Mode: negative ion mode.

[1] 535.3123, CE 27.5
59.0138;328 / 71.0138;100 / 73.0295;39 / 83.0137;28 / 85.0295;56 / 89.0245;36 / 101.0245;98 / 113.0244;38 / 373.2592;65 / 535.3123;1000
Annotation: C26H47O11-; most likely C26H48O11 as [M-H]-. No structure assigned.

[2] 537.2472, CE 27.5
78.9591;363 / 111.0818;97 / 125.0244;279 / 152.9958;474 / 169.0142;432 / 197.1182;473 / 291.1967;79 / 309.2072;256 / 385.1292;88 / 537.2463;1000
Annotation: Ion formula C24H42O11P-; adduct and structure open. Likely class: Glycerophospholipids.

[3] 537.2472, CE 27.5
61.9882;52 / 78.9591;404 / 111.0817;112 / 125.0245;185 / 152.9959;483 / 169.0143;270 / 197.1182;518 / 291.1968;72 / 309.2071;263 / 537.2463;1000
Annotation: Ion formula C24H42O11P-; adduct and structure open. Likely class: Glycerophospholipids.

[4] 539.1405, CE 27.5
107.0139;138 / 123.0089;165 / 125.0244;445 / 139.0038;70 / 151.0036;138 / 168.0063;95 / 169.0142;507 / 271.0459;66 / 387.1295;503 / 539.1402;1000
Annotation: Ion formula C24H27O14-; adduct and structure open.

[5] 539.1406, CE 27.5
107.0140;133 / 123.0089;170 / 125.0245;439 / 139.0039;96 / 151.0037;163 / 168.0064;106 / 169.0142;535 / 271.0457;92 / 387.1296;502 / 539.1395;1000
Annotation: Ion formula C24H27O14-; adduct and structure open.

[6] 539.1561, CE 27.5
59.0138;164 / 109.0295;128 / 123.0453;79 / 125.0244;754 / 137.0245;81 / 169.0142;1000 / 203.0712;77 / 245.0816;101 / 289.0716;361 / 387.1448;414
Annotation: C28H27O11-; most likely C28H28O11 as [M-H]-. No structure assigned.

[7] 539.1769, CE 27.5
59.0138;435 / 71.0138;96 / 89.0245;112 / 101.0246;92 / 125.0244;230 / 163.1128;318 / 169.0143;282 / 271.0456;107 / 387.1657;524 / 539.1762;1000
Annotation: C25H31O13-; most likely C25H32O13 as [M-H]-. No structure assigned. Likely class: Fatty Acyls.
Possible structures for C25H32O13 [M-H]- (probability): 0.11 O=C(O)CC1CCC(=O)C1CC=CCCOC1OC(COC(=O)c2cc(O)c(O)c(O)c2)C(O)C(O)C1O; 0.06 CC(C=CCC1C(=O)CCC1CC(=O)O)OC1OC(COC(=O)c2cc(O)c(O)c(O)c2)C(O)C(O)C1O; 0.83 none of these

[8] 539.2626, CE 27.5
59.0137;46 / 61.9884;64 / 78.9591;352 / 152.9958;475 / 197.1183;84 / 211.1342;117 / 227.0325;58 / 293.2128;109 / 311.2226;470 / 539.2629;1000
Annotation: Ion formula C24H44O11P-; adduct and structure open. Likely class: Glycerophospholipids.

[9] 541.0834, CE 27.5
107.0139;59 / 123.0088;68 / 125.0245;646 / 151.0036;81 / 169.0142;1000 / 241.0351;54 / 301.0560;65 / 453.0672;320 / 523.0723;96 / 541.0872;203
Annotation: C22H21O16-; most likely C22H22O16 as [M-H]-. No structure assigned.

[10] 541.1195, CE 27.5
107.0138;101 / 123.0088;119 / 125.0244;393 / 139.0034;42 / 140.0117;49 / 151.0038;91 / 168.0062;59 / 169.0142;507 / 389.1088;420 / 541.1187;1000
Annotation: C23H25O15-; most likely C23H26O15 as [M-H]-. No structure assigned.

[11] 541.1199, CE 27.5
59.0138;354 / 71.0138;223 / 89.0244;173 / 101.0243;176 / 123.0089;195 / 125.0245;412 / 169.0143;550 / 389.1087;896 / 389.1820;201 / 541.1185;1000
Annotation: C23H25O15-; most likely C23H26O15 as [M-H]-. No structure assigned.

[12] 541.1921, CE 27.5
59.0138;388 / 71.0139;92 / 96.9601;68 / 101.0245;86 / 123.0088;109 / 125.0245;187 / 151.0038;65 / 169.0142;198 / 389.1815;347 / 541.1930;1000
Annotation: Ion formula C25H33O13-; adduct and structure open.

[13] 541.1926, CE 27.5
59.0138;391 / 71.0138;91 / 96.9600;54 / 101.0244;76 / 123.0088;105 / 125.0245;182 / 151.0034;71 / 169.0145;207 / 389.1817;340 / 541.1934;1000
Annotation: Ion formula C25H33O13-; adduct and structure open.

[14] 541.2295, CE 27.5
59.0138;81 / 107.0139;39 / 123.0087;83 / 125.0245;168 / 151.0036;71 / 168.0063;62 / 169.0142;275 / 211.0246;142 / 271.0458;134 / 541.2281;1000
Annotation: C26H37O12-; most likely C26H38O12 as [M-H]-. No structure assigned.

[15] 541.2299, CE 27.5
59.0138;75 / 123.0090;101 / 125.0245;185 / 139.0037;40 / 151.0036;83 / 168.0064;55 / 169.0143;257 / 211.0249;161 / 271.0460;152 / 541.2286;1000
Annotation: C26H37O12-; most likely C26H38O12 as [M-H]-. No structure assigned.

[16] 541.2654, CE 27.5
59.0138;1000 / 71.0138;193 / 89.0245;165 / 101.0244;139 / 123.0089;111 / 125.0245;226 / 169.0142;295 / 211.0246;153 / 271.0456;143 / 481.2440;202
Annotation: Ion formula C27H41O11-; adduct and structure open.

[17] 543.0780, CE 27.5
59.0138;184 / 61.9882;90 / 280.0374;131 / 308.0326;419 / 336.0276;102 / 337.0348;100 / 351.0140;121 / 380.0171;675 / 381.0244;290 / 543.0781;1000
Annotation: Ion formula C25H19O14-; adduct and structure open.

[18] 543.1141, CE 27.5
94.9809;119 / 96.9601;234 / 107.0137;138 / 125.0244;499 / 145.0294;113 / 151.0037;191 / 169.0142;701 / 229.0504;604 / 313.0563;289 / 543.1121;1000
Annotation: Ion formula C26H23O13-; adduct and structure open.

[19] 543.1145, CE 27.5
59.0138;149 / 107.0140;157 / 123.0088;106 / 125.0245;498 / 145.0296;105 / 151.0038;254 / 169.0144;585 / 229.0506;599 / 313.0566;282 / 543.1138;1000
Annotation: Ion formula C26H23O13-; adduct and structure open.

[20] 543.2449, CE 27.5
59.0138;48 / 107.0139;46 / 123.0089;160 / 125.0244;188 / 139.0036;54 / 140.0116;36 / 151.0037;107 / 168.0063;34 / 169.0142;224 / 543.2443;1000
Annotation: Ion formula C26H39O12-; adduct and structure open.

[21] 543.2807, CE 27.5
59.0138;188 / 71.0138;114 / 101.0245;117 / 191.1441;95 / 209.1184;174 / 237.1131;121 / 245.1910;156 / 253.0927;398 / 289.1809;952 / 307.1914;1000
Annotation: Ion formula C27H43O11-; adduct and structure open.

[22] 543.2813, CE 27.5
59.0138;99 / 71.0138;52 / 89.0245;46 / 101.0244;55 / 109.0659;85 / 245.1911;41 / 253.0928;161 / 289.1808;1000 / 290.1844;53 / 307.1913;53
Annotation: Ion formula C27H43O11-; adduct and structure open.

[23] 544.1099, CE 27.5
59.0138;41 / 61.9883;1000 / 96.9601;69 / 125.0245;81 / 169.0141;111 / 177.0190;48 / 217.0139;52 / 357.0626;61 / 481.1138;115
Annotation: Level 4: C25H22NO13-.

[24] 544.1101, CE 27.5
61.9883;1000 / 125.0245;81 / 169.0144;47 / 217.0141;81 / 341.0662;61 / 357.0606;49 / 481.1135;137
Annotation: Formula only (level 4): ion C25H22NO13-; adduct uncertain.

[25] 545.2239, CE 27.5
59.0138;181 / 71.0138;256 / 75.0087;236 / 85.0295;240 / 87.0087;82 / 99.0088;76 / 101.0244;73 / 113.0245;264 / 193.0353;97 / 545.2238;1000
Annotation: Ion formula C25H37O13-; adduct and structure open.

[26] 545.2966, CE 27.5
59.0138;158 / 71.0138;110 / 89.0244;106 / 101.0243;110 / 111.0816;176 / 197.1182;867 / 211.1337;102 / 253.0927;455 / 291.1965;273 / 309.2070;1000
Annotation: Ion formula C27H45O11-; adduct and structure open.

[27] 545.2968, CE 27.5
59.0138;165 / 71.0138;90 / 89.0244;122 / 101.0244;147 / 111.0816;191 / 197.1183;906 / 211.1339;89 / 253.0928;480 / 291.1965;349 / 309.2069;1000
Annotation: Ion formula C27H45O11-; adduct and structure open.

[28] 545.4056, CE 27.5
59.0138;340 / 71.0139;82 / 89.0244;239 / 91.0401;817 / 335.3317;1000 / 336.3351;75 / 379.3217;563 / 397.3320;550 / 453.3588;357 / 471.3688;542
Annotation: Ion formula C30H57O8-; adduct and structure open. Likely class: Glycerolipids.

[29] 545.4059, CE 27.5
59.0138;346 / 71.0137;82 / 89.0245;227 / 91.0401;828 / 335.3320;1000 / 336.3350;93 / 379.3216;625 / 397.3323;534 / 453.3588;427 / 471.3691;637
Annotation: Ion formula C30H57O8-; adduct and structure open. Likely class: Glycerolipids.

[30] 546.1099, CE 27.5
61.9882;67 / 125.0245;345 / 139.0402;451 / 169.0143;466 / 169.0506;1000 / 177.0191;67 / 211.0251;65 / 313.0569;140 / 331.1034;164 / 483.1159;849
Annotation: Best ion formula, uncertain: C21H24NO16-.

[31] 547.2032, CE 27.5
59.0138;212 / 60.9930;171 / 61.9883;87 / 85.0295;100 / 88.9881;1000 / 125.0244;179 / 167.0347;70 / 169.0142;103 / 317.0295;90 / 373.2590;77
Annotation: Ion formula C24H35O14-; adduct and structure open.

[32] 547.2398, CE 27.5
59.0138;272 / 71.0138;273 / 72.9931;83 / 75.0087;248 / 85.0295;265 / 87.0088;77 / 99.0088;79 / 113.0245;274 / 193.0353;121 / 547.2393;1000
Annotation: C25H39O13-; most likely C25H40O13 as [M-H]-. No structure assigned.

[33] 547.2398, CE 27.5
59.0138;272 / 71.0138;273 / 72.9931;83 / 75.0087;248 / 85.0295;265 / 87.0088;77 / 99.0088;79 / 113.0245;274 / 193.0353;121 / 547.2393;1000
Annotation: C25H39O13-; most likely C25H40O13 as [M-H]-. No structure assigned.

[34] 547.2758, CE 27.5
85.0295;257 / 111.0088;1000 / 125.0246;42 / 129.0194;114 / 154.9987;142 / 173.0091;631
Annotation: Ion formula C26H43O12-; adduct and structure open. Likely class: Carboxylic acids and derivatives.

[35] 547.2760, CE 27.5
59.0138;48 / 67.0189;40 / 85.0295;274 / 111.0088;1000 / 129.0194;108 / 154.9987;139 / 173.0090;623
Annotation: Ion formula C26H43O12-; adduct and structure open. Likely class: Carboxylic acids and derivatives.

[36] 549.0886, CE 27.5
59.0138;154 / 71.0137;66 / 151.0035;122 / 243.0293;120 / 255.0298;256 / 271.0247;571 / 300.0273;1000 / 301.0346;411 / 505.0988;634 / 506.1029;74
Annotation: C24H21O15-; most likely C24H22O15 as [M-H]-. No structure assigned. Likely class: Flavonoids.
Possible structures for C24H22O15 [M-H]- (probability): 0.30 Quercetin 3-O-malonylglucoside, O=C(O)CC(=O)OCC1OC(Oc2c(-c3ccc(O)c(O)c3)oc3cc(O)cc(O)c3c2=O)C(O)C(O)C1O; 0.08 O=C(O)CC(=O)OC1C(Oc2c(-c3ccc(O)c(O)c3)oc3cc(O)cc(O)c3c2=O)OC(CO)C(O)C1O; 0.06 O=C(O)CC(=O)OC1C(O)C(CO)OC(Oc2c(-c3ccc(O)c(O)c3)oc3cc(O)cc(O)c3c2=O)C1O; 0.56 none of these

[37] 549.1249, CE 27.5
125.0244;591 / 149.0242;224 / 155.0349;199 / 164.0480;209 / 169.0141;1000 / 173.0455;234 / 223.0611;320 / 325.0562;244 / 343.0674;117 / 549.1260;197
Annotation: Ion formula C25H25O14-; adduct and structure open. Likely class: Organooxygen compounds.

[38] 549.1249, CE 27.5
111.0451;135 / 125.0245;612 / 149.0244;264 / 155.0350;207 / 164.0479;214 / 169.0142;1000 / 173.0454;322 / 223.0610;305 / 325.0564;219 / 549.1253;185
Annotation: Ion formula C25H25O14-; adduct and structure open. Likely class: Organooxygen compounds.

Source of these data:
Source given for the study: Calliandra haematocephala
Instrument: Q Exactive
Project: Reference metabolome of Calliandra haematocephala, several tissues, redundant spectra removed
